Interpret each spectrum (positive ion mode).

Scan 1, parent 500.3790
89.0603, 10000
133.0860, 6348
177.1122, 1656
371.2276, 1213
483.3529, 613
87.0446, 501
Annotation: C24H54NO9+; most likely C24H50O9 as [M+NH4]+. No structure assigned. Class: Organooxygen compounds. Estimated probability 1.00. Observed at 573 s.
Structure candidates for C24H50O9 [M+NH4]+, most likely first: CCCCCCCCOCCOCCOCCOCCOCCOCCOCCOCCO (47%); CCCCC(CC)COCCOCCOCCOCCOCCOCCOCCOCCO (5%); none of these (48%)

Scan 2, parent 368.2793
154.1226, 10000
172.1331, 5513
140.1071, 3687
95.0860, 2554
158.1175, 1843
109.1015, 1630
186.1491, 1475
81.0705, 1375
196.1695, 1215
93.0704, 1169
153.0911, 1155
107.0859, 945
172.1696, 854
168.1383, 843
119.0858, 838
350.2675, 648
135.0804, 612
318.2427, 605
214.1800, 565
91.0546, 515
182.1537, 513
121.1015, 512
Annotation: Assigned ions: 172.1331 C9H18NO2+, 154.1226 C9H16NO+, 140.1071 C8H14NO+. Composition C21H38NO4+; not identified further. Estimated probability 0.99. Observed at 595 s.

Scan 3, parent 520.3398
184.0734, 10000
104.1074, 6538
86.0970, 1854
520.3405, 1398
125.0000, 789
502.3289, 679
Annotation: Assigned ions: 184.0734 C5H15NO4P+, 104.1074 C5H14NO+, 86.0970 C5H12N+. lysophosphatidylcholine; LPC 18:2; C26H50NO7P; [M+H]+. The chain is known only by its carbons and double bonds. Observed at 606 s.

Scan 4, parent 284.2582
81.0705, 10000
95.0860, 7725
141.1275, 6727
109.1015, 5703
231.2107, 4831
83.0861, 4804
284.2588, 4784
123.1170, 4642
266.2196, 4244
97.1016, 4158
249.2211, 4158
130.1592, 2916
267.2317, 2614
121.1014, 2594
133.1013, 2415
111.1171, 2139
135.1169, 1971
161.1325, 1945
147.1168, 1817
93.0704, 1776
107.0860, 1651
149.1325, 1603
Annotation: Composition C17H34NO2+; not identified further. Estimated probability 1.00. Observed at 612 s.

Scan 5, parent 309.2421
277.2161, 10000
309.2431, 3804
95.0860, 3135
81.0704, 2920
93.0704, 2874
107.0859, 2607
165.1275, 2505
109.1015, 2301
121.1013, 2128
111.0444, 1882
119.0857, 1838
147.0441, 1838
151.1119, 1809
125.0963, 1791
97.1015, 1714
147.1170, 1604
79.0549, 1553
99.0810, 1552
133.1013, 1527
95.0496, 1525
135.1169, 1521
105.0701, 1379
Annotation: Fragment formulas: 277.2161 C18H29O2+, 95.0860 C7H11+, 81.0704 C6H9+. Composition C19H33O3+; not identified further. Class: Fatty Acyls. Estimated probability 1.00. Observed at 573 s.

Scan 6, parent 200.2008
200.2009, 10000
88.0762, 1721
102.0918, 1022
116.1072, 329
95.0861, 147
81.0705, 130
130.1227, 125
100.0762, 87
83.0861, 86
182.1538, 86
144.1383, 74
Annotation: C12H26NO+; most likely C12H25NO as [M+H]+. No structure assigned. Estimated probability 0.98. Observed at 598 s.
Structure candidates for C12H25NO [M+H]+, most likely first: Dodecanamide, CCCCCCCCCCCC(N)=O (44%); N,N-Dimethyldecanamide, CCCCCCCCCC(=O)N(C)C (5%); none of these (51%)

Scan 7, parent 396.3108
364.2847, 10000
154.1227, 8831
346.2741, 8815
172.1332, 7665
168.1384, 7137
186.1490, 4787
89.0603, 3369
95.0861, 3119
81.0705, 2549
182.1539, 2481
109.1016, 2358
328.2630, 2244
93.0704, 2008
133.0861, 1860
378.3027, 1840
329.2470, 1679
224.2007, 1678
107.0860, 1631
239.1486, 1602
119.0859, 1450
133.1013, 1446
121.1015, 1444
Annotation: Main product ions: 364.2847 C22H38NO3+, 346.2741 C22H36NO2+, 154.1227 C9H16NO+. Composition C23H42NO4+; not identified further. Estimated probability 0.99. Observed at 609 s.

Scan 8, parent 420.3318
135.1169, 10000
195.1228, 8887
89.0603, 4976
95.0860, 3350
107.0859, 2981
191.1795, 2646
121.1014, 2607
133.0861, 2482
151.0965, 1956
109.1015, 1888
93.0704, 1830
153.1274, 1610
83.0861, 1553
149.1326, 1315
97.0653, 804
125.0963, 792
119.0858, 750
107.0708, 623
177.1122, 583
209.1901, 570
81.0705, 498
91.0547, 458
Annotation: C22H46NO6+; most likely C22H42O6 as [M+NH4]+. No structure assigned. Estimated probability 0.91. Observed at 579 s.

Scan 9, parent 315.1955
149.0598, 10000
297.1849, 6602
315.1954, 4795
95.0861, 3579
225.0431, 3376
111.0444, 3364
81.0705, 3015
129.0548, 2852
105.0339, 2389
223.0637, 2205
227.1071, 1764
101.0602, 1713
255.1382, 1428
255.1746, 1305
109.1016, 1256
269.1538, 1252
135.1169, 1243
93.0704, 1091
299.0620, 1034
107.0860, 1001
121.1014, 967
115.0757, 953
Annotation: Composition C20H27O3+; not identified further. Estimated probability 1.00. Observed at 591 s.

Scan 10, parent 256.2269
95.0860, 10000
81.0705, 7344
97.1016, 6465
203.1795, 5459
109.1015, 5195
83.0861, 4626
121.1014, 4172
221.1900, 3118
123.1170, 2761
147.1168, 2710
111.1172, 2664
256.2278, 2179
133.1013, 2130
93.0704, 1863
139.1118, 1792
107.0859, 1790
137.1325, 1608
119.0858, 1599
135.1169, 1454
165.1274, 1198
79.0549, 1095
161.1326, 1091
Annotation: Composition C15H30NO2+; not identified further. Estimated probability 0.99. Observed at 606 s.

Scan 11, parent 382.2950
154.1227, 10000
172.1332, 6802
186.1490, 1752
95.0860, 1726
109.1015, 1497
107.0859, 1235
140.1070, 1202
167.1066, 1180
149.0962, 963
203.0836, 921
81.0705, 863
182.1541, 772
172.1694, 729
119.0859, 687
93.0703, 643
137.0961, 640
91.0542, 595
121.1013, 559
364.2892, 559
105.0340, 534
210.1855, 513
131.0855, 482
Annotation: Composition C22H40NO4+; not identified further. Estimated probability 0.99. Observed at 613 s.

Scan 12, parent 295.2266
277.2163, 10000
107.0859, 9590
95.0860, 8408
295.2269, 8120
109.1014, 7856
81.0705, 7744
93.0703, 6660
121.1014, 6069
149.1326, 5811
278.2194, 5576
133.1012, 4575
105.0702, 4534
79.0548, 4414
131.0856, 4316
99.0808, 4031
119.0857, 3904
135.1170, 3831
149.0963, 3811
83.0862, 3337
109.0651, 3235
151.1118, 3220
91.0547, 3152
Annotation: Assigned ions: 277.2163 C18H29O2+, 107.0859 C8H11+, 95.0860 C7H11+. Composition C18H31O3+; not identified further. Estimated probability 1.00. Observed at 605 s.

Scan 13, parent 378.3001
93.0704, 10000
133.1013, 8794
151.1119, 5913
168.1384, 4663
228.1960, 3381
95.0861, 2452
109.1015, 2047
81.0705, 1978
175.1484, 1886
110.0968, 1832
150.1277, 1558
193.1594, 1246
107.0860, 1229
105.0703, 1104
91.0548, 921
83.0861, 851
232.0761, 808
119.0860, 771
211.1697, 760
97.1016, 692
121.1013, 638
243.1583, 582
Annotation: Composition C23H40NO3+; not identified further. This ion alone may not settle the call. Estimated probability 0.95. Observed at 607 s.

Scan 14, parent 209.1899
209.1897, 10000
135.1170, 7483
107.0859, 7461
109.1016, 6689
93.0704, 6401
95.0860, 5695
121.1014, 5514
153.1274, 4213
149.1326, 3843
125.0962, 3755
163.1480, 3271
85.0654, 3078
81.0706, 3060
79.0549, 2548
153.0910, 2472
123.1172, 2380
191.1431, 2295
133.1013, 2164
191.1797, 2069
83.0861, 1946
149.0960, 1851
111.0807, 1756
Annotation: Composition C14H25O+; not identified further. Estimated probability 1.00. Observed at 577 s.

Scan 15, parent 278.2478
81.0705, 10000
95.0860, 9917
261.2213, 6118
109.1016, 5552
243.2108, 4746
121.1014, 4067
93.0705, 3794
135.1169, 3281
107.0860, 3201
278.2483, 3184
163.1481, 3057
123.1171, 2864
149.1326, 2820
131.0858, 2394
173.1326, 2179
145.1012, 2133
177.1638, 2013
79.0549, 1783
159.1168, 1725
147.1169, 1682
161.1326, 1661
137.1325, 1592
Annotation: Composition C18H32NO+; not identified further. Estimated probability 0.96. Observed at 587 s.

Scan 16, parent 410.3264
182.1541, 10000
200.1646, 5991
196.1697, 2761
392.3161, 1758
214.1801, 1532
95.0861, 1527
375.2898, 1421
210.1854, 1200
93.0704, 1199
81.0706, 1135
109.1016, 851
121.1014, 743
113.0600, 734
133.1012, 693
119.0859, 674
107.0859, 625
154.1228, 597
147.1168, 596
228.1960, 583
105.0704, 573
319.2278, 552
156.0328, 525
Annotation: Fragments: 392.3161 C24H42NO3+, 214.1801 C12H24NO2+, 200.1646 C11H22NO2+, 196.1697 C12H22NO+, 182.1541 C11H20NO+, 95.0861 C7H11+. Composition C24H44NO4+; not identified further. Estimated probability 0.91. Observed at 608 s.

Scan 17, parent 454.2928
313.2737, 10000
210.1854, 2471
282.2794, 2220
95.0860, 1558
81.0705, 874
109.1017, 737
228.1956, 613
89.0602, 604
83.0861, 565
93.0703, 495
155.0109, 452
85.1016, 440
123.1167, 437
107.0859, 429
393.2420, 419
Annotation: LPE 16:0, C21H44NO7P, [M+H]+; lysophosphatidylethanolamine by its class-specific fragments. Observed at 606 s.

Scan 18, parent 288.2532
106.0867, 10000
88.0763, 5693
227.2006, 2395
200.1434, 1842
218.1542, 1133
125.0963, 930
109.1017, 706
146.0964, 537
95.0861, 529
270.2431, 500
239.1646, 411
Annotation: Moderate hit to Lauryl diethanolamide, CCCCCCCCCCCC(=O)N(CCO)CCO; C16H33NO3 as [M+H]+. The formula is firmer than the structure. Chain, branch and double-bond positions are not determined. (Fatty Acyls). Observed at 580 s.

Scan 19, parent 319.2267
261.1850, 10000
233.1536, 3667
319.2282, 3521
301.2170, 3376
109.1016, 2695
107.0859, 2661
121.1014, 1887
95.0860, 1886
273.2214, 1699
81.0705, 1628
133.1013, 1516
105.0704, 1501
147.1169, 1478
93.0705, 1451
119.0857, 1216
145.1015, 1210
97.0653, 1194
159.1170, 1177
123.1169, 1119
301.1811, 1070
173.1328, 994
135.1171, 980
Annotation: Composition C20H31O3+; not identified further. May be an in-source fragment. Estimated probability 1.00. Observed at 588 s.

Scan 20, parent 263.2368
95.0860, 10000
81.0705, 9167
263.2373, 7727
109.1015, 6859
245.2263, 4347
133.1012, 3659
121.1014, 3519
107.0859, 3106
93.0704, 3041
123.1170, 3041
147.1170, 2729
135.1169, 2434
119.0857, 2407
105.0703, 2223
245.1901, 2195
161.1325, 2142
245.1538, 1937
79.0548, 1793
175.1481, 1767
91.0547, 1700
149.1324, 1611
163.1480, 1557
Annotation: Composition C18H31O+; not identified further. Estimated probability 1.00. Observed at 603 s.

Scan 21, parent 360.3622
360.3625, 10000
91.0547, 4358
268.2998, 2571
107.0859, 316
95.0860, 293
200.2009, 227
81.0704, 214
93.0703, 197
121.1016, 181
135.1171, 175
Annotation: Peaks explained: 268.2998 C18H38N+, 107.0859 C8H11+, 91.0547 C7H7+. [M]+ of C25H46N: Cetalkonium, CCCCCCCCCCCCCCCC[N+](C)(C)Cc1ccccc1, or an isomer much like it. Class: Benzene and substituted derivatives. Estimated probability 0.92. Observed at 614 s.
Structure candidates for C25H46N [M]+, most likely first: Cetalkonium, CCCCCCCCCCCCCCCC[N+](C)(C)Cc1ccccc1 (92%); none of these (8%)

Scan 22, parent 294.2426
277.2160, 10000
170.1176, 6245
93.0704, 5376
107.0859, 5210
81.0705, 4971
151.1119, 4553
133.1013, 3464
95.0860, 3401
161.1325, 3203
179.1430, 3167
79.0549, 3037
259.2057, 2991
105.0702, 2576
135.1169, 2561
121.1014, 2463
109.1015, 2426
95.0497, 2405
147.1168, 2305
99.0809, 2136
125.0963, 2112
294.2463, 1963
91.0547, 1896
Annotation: Composition C18H32NO2+; not identified further. Estimated probability 0.93. Observed at 605 s.

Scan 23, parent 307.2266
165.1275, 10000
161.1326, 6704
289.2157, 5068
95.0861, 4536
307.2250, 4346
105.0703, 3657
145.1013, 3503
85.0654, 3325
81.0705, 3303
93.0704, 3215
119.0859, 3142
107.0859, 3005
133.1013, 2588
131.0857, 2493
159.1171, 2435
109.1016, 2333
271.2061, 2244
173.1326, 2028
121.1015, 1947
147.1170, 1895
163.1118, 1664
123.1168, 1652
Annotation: Peaks explained: 165.1275 C11H17O+, 161.1326 C12H17+, 145.1013 C11H13+, 105.0703 C8H9+, 95.0861 C7H11+, 85.0654 C5H9O+. Composition C19H31O3+; not identified further. Estimated probability 1.00. Observed at 601 s.

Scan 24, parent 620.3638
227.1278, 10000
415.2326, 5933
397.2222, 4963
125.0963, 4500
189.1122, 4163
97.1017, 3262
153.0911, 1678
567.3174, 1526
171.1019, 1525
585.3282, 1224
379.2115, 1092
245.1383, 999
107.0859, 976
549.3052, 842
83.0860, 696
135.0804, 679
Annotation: Main product ions: 415.2326 C21H35O8+, 397.2222 C21H33O7+, 227.1278 C12H19O4+, 189.1122 C9H17O4+, 125.0963 C8H13O+, 97.1017 C7H13+. Tentative composition C30H54NO12+. Observed at 575 s.

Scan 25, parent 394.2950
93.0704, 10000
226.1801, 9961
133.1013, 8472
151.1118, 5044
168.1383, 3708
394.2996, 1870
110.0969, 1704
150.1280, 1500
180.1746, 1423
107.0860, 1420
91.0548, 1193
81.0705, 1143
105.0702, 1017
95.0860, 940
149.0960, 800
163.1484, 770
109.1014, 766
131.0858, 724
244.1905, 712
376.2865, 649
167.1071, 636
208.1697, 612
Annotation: Composition C23H40NO4+; not identified further. Class: Fatty Acyls. Estimated probability 0.97. Observed at 581 s.

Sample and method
Source given for the study: environmental samples
MS platform: Q Exactive
Preparation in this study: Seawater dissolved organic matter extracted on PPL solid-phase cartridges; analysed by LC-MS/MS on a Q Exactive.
This injection: extract: PPL solid phase extraction; material: seawater dissolved organic matter (PPL extract); setting: coastal survey (MBHUI)
Dataset: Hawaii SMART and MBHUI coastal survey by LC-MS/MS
